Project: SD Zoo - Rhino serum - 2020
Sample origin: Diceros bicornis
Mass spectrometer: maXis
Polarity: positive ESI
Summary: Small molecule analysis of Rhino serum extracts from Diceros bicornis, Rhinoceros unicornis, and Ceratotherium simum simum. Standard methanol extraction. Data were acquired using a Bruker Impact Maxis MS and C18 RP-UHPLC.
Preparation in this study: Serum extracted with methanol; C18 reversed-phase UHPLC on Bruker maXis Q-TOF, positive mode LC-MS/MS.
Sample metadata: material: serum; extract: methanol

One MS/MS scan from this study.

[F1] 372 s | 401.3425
Intense [above 50% of base peak] | 383.3318 [C27H43O+]
Moderate [15-50%] | 107.0866 [C8H11+],119.0859 [C9H11+],121.1023 [C9H13+],133.1024 [C10H13+],145.1022 [C11H13+],147.1181 [C11H15+],157.1018 [C12H13+],159.1172 [C12H15+],173.1333 [C13H17+],199.1496 [C15H19+],213.1661 [C16H21+],241.1965 [C18H25+],255.2111 [C19H27+],275.2368,289.2551 [C20H33O+],384.3384,401.3375
Which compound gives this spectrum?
[M+H-2H2O]+ of 5beta-Cholestane-3alpha,7alpha,12alpha,26-tetrol (C27H48O4); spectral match. CC(CO)CCCC(C)C1CCC2C3C(O)CC4CC(O)CCC4(C)C3CC(O)C12C Isomers are not excluded. Compound class: Lipids and lipid-like molecules > Steroids and steroid derivatives.
